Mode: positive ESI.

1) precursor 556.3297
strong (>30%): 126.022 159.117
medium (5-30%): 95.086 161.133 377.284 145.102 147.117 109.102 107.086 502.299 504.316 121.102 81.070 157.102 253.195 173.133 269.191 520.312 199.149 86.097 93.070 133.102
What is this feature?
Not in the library, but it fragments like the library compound (CC(CCC(=O)NCCS(=O)(=O)O)C1CCC2C3CCC4CC(O)CCC4(C)C3CC(=O)C12C) offset by +58.0419 = +C3H6O. So [M+H]+ of C29H49NO7S. The scaffold is a hypothesis. Retention time: 3.7 min.
Annotated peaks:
81.070: C6H9+
93.070: C7H9+
95.086: C7H11+
107.086: C8H11+
109.102: C8H13+
126.022: C2H8NO3S+
133.102: C10H13+
145.102: C11H13+
147.117: C11H15+
157.102: C12H13+
159.117: C12H15+
161.133: C12H17+
173.133: C13H17+
199.149: C15H19+
269.191: C19H25O+
377.284: C27H37O+

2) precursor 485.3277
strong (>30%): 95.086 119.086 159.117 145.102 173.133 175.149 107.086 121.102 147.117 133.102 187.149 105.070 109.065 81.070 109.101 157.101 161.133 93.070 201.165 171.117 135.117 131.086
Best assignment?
The ion is C30H45O5+. Confidence 1.00. Retention time: 3.9 min.
Annotated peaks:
81.070: C6H9+
93.070: C7H9+
95.086: C7H11+
105.070: C8H9+
107.086: C8H11+
109.065: C7H9O+
109.101: C8H13+
119.086: C9H11+
131.086: C10H11+
133.102: C10H13+
135.117: C10H15+
145.102: C11H13+
147.117: C11H15+
157.101: C12H13+
159.117: C12H15+
161.133: C12H17+
171.117: C13H15+
173.133: C13H17+
175.149: C13H19+
187.149: C14H19+
201.165: C15H21+

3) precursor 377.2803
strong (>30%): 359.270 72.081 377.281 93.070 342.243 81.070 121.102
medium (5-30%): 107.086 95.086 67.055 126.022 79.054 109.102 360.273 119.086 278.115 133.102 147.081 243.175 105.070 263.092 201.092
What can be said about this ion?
The ion is C22H37N2O3+. Confidence 0.99. Retention time: 3.7 min.
Annotated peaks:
67.055: C5H7+
72.081: C4H10N+
79.054: C6H7+
81.070: C6H9+
93.070: C7H9+
95.086: C7H11+
105.070: C8H9+
107.086: C8H11+
109.102: C8H13+
119.086: C9H11+
133.102: C10H13+
147.081: C10H11O+
201.092: C13H13O2+
243.175: C17H23O+
342.243: C22H32NO2+ (loss of H2O + NH3)
359.270: C22H35N2O2+ (loss of H2O)
377.281: C22H37N2O3+ (precursor)

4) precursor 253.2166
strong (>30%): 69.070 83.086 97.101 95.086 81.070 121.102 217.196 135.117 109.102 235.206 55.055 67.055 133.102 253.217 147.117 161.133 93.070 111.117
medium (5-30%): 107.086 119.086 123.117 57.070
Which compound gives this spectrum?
The ion is C16H29O2+. Class: Fatty Acyls. Confidence 1.00. Retention time: 3.9 min.
Annotated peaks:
55.055: C4H7+
57.070: C4H9+
67.055: C5H7+
69.070: C5H9+
81.070: C6H9+
83.086: C6H11+
93.070: C7H9+
95.086: C7H11+
97.101: C7H13+
107.086: C8H11+
109.102: C8H13+
111.117: C8H15+
119.086: C9H11+
123.117: C9H15+
133.102: C10H13+
135.117: C10H15+
217.196: C16H25+ (loss of 2 H2O)
235.206: C16H27O+ (loss of H2O)
253.217: C16H29O2+ (precursor)

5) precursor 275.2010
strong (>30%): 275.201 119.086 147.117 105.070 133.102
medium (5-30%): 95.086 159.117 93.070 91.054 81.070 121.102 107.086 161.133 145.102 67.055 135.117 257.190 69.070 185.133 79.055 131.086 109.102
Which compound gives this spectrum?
The ion is C18H27O2+. Class: Fatty Acyls. Confidence 1.00. Retention time: 3.8 min.
Annotated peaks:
67.055: C5H7+
69.070: C5H9+
79.055: C6H7+
81.070: C6H9+
91.054: C7H7+
93.070: C7H9+
95.086: C7H11+
105.070: C8H9+
107.086: C8H11+
109.102: C8H13+
119.086: C9H11+
131.086: C10H11+
133.102: C10H13+
135.117: C10H15+
145.102: C11H13+
147.117: C11H15+
159.117: C12H15+
161.133: C12H17+
185.133: C14H17+ (loss of C4H10O2)
257.190: C18H25O+ (loss of H2O)
275.201: C18H27O2+ (precursor)

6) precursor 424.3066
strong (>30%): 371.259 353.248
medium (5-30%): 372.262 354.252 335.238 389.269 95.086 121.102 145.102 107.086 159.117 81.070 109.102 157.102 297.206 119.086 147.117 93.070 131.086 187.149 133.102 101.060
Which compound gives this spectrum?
Level 3: C24H38O5 | [M+NH4]+ | 3-Dehydrocholic acid or isomer | CC(CCC(=O)O)C1CCC2C3C(O)CC4CC(=O)CCC4(C)C3CC(O)C12C. Retention time: 3.6 min.
Annotated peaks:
81.070: C6H9+
93.070: C7H9+
95.086: C7H11+
107.086: C8H11+
119.086: C9H11+
131.086: C10H11+
133.102: C10H13+
145.102: C11H13+
147.117: C11H15+
157.102: C12H13+
159.117: C12H15+
335.238: C24H31O+ (loss of H11NO4)
353.248: C24H33O2+ (loss of H9NO3)
371.259: C24H35O3+ (loss of 2 H2O + NH3)

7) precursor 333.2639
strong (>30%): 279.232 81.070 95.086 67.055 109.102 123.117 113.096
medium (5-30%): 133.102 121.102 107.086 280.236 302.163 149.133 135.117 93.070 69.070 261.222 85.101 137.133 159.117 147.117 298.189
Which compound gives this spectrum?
C18H37O5+; most likely C18H36O5 as [M+H]+. No structure assigned. Class: Fatty Acyls. Confidence 0.96. Retention time: 3.9 min.
Annotated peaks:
67.055: C5H7+
69.070: C5H9+
81.070: C6H9+
85.101: C6H13+
93.070: C7H9+
95.086: C7H11+
107.086: C8H11+
109.102: C8H13+
113.096: C7H13O+
123.117: C9H15+
133.102: C10H13+
135.117: C10H15+
137.133: C10H17+
147.117: C11H15+
149.133: C11H17+
159.117: C12H15+
261.222: C18H29O+ (loss of H8O4)
279.232: C18H31O2+ (loss of 3 H2O)
Ranked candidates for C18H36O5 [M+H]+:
5% CCCCCC(O)C(O)CC(O)CCCCCCCCC(=O)O (in silico)
4% 9,10,13-trihydroxystearic acid, CCCCCC(O)CCC(O)C(O)CCCCCCCC(=O)O
3% 9,12,13-trihydroxyoctadecanoic acid, CCCCCC(O)C(O)CCC(O)CCCCCCCC(=O)O (in silico)
88% something else

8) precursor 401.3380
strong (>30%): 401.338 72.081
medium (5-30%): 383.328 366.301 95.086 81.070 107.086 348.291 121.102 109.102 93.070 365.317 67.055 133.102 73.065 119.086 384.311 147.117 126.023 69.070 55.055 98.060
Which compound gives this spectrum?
C22H45N2O4+; most likely C22H44N2O4 as [M+H]+. No structure assigned. Confidence 0.94. Retention time: 3.6 min.
Annotated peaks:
55.055: C4H7+
67.055: C5H7+
69.070: C5H9+
72.081: C4H10N+
73.065: C4H9O+
81.070: C6H9+
93.070: C7H9+
95.086: C7H11+
98.060: C5H8NO+
107.086: C8H11+
109.102: C8H13+
119.086: C9H11+
133.102: C10H13+
147.117: C11H15+
348.291: C22H38NO2+ (loss of 2 H2O + NH3)
365.317: C22H41N2O2+ (loss of 2 H2O)
366.301: C22H40NO3+ (loss of H2O + NH3)
383.328: C22H43N2O3+ (loss of H2O)
384.311: C22H42NO4+ (loss of NH3)
401.338: C22H45N2O4+ (precursor)

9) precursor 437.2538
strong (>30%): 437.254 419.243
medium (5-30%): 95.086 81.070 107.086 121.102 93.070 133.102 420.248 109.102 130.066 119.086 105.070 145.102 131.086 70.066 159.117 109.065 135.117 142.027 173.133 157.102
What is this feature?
The ion is best explained as C24H37O7+. Retention time: 3.6 min.
Annotated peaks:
81.070: C6H9+
93.070: C7H9+
95.086: C7H11+
105.070: C8H9+
107.086: C8H11+
109.065: C7H9O+
109.102: C8H13+
119.086: C9H11+
131.086: C10H11+
133.102: C10H13+
135.117: C10H15+
142.027: C6H6O4+•
145.102: C11H13+
157.102: C12H13+
159.117: C12H15+
173.133: C13H17+
419.243: C24H35O6+ (loss of H2O)
437.254: C24H37O7+ (precursor)

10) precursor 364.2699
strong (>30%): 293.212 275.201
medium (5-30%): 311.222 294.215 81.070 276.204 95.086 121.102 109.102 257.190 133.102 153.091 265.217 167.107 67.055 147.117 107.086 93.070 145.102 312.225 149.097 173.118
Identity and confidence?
C18H38NO6+; most likely C18H34O6 as [M+NH4]+. No structure assigned. Class: Fatty Acyls. Confidence 0.98. Retention time: 3.7 min.
Annotated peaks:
67.055: C5H7+
81.070: C6H9+
93.070: C7H9+
95.086: C7H11+
107.086: C8H11+
109.102: C8H13+
133.102: C10H13+
145.102: C11H13+
147.117: C11H15+
149.097: C10H13O+
153.091: C9H13O2+
167.107: C10H15O2+
173.118: C9H17O3+
265.217: C17H29O2+ (loss of CH9NO4)
275.201: C18H27O2+ (loss of H11NO4)
293.212: C18H29O3+ (loss of H9NO3)
311.222: C18H31O4+ (loss of 2 H2O + NH3)
Ranked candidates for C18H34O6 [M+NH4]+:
46% Phloionic acid, O=C(O)CCCCCCCC(O)C(O)CCCCCCCC(=O)O
54% something else

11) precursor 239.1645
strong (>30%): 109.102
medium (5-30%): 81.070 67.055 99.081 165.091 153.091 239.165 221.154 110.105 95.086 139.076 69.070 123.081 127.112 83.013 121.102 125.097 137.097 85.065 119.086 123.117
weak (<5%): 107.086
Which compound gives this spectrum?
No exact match. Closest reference: 3-hydroxy-4-decenoic acid, CCCCCC=CC(O)CC(=O)O ([M+H-H2O]+ 169.1223), shifted by +70.0419 (+C4H6O). That gives C14H23O3+. The formula is firmer than the structure. Retention time: 3.6 min.
Annotated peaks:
67.055: C5H7+
69.070: C5H9+
81.070: C6H9+
85.065: C5H9O+
95.086: C7H11+
99.081: C6H11O+
107.086: C8H11+
109.102: C8H13+
123.081: C8H11O+
123.117: C9H15+
125.097: C8H13O+
127.112: C8H15O+
137.097: C9H13O+
139.076: C8H11O2+
153.091: C9H13O2+ (loss of C5H10O)
165.091: C10H13O2+ (loss of C4H10O)
221.154: C14H21O2+ (loss of H2O)
239.165: C14H23O3+ (precursor)

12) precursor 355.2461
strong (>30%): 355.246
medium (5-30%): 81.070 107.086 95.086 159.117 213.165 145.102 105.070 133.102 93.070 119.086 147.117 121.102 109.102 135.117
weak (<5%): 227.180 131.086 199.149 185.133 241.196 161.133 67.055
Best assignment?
C18H36NaO5+; most likely C18H36O5 as [M+Na]+. No structure assigned. Class: Fatty Acyls. This ion alone may not settle the call. Confidence 0.92. Retention time: 3.7 min.
Annotated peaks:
67.055: C5H7+
81.070: C6H9+
93.070: C7H9+
95.086: C7H11+
105.070: C8H9+
107.086: C8H11+
109.102: C8H13+
119.086: C9H11+
131.086: C10H11+
133.102: C10H13+
135.117: C10H15+
145.102: C11H13+
147.117: C11H15+
159.117: C12H15+
161.133: C12H17+
185.133: C14H17+
199.149: C15H19+
213.165: C16H21+
227.180: C17H23+
355.246: C18H36NaO5+ (precursor)

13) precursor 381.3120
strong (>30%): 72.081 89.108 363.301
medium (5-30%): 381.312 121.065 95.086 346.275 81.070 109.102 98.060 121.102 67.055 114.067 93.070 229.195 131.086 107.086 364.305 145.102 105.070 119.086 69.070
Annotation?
C22H41N2O3+; most likely C22H40N2O3 as [M+H]+. No structure assigned. Confidence 0.80. Retention time: 3.5 min.
Annotated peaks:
67.055: C5H7+
69.070: C5H9+
72.081: C4H10N+
81.070: C6H9+
89.108: C4H13N2+
93.070: C7H9+
95.086: C7H11+
98.060: C5H8NO+
105.070: C8H9+
107.086: C8H11+
109.102: C8H13+
119.086: C9H11+
121.065: C8H9O+
131.086: C10H11+
145.102: C11H13+
346.275: C22H36NO2+ (loss of H2O + NH3)
363.301: C22H39N2O2+ (loss of H2O)
381.312: C22H41N2O3+ (precursor)
Ranked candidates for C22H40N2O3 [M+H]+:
11% CCCCCC(O)C=CC1CCC(=O)C1CCCCC(=O)NCCCCN (in silico)
89% something else

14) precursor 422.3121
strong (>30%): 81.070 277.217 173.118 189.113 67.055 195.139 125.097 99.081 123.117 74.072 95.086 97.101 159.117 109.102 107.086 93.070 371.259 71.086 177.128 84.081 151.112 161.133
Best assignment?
The ion is C21H44NO7+. Class: Fatty Acyls. Confidence 0.97. Retention time: 3.7 min.
Annotated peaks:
67.055: C5H7+
71.086: C5H11+
81.070: C6H9+
93.070: C7H9+
95.086: C7H11+
97.101: C7H13+
99.081: C6H11O+
107.086: C8H11+
109.102: C8H13+
123.117: C9H15+
125.097: C8H13O+
151.112: C10H15O+
159.117: C12H15+
161.133: C12H17+
173.118: C9H17O3+
177.128: C12H17O+
189.113: C9H17O4+
195.139: C12H19O2+
277.217: C18H29O2+

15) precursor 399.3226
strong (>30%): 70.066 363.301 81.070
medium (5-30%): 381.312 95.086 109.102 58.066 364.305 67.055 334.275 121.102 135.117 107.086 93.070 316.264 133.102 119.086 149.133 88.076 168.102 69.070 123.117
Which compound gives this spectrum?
The ion is C22H43N2O4+. Confidence 0.99. Retention time: 3.9 min.
Annotated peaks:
58.066: C3H8N+
67.055: C5H7+
69.070: C5H9+
70.066: C4H8N+
81.070: C6H9+
88.076: C4H10NO+
93.070: C7H9+
95.086: C7H11+
107.086: C8H11+
109.102: C8H13+
119.086: C9H11+
123.117: C9H15+
133.102: C10H13+
135.117: C10H15+
149.133: C11H17+
168.102: C9H14NO2+
316.264: C21H34NO+ (loss of CH9NO3)
334.275: C21H36NO2+ (loss of CH7NO2)
363.301: C22H39N2O2+ (loss of 2 H2O)
381.312: C22H41N2O3+ (loss of H2O)

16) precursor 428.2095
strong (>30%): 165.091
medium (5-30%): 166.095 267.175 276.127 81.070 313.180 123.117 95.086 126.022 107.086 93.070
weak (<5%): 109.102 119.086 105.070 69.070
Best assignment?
The ion is C21H34NO6S+. Confidence 1.00. Retention time: 3.5 min.
Annotated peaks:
69.070: C5H9+
81.070: C6H9+
93.070: C7H9+
95.086: C7H11+
105.070: C8H9+
107.086: C8H11+
109.102: C8H13+
119.086: C9H11+
123.117: C9H15+
126.022: C2H8NO3S+
165.091: C10H13O2+
267.175: C19H23O+
276.127: C12H22NO4S+
313.180: C20H25O3+

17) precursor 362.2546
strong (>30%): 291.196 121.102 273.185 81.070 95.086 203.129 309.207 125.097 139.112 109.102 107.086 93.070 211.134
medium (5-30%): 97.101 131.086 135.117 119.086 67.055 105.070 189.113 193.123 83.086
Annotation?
C18H36NO6+; most likely C18H32O6 as [M+NH4]+. No structure assigned. Confidence 0.98. Retention time: 3.5 min.
Annotated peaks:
67.055: C5H7+
81.070: C6H9+
83.086: C6H11+
93.070: C7H9+
95.086: C7H11+
97.101: C7H13+
105.070: C8H9+
107.086: C8H11+
109.102: C8H13+
119.086: C9H11+
125.097: C8H13O+
131.086: C10H11+
135.117: C10H15+
139.112: C9H15O+
189.113: C9H17O4+
193.123: C12H17O2+
203.129: C10H19O4+
273.185: C18H25O2+ (loss of H11NO4)
291.196: C18H27O3+ (loss of H9NO3)
309.207: C18H29O4+ (loss of 2 H2O + NH3)
Ranked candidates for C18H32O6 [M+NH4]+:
7% delta14-10-PhytoF, CCC(O)C=CC1OC(C(O)CCCCCCCC(=O)O)CC1O
7% delta14-9-PhytoF, CCC(O)C=CC(O)C1CC(O)C(CCCCCCCC(=O)O)O1
4% FA 18:2+4O, CCC(O)C1CC(O)C(C=CC(O)CCCCCCCC(=O)O)O1
3% 9-hydroxy-10-oxooctadecanedioic acid, O=C(O)CCCCCCCC(=O)C(O)CCCCCCCC(=O)O
79% something else

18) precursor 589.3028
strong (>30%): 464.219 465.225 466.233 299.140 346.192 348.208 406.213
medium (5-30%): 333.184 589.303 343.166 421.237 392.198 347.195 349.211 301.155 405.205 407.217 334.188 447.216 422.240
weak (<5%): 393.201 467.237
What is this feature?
C33H41N4O6+; most likely C33H40N4O6 as [M+H]+. No structure assigned. Class: Tetrapyrroles and derivatives. Confidence 0.97. Retention time: 3.7 min.
Annotated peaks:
299.140: C17H19N2O3+
301.155: C17H21N2O3+
333.184: C21H23N3O+•
343.166: C19H23N2O4+
346.192: C22H24N3O+
348.208: C22H26N3O+
392.198: C23H26N3O3+
405.205: C24H27N3O3+•
406.213: C24H28N3O3+
421.237: C25H31N3O3+•
464.219: C26H30N3O5+
466.233: C26H32N3O5+
589.303: C33H41N4O6+ (precursor)

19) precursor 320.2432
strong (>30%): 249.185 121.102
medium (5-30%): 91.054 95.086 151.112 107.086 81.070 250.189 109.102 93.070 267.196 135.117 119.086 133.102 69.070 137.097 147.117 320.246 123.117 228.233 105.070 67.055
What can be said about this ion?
The ion is C16H34NO5+. Confidence 0.99. Retention time: 3.8 min.
Annotated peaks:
67.055: C5H7+
69.070: C5H9+
81.070: C6H9+
91.054: C7H7+
93.070: C7H9+
95.086: C7H11+
105.070: C8H9+
107.086: C8H11+
109.102: C8H13+
119.086: C9H11+
123.117: C9H15+
133.102: C10H13+
135.117: C10H15+
137.097: C9H13O+
147.117: C11H15+
151.112: C10H15O+
228.233: C14H30NO+ (loss of C2H4O4)
249.185: C16H25O2+ (loss of H9NO3)
267.196: C16H27O3+ (loss of 2 H2O + NH3)
320.246: C16H34NO5+ (precursor)

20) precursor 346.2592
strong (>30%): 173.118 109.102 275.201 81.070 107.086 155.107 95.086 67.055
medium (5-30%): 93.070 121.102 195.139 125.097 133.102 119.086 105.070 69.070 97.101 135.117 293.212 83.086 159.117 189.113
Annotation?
C18H36NO5+; most likely C18H32O5 as [M+NH4]+. No structure assigned. Class: Fatty Acyls. Confidence 0.98. Retention time: 3.5 min.
Annotated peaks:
67.055: C5H7+
69.070: C5H9+
81.070: C6H9+
83.086: C6H11+
93.070: C7H9+
95.086: C7H11+
97.101: C7H13+
105.070: C8H9+
107.086: C8H11+
109.102: C8H13+
119.086: C9H11+
125.097: C8H13O+
133.102: C10H13+
135.117: C10H15+
155.107: C9H15O2+
159.117: C12H15+
173.118: C9H17O3+
189.113: C9H17O4+
275.201: C18H27O2+ (loss of H9NO3)
293.212: C18H29O3+ (loss of 2 H2O + NH3)

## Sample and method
Source: Mus musculus
MS platform: Q Exactive
Sample metadata: material: feces
Study: ApoE hypoxia additional mice for 3D mouse manuscript
Repository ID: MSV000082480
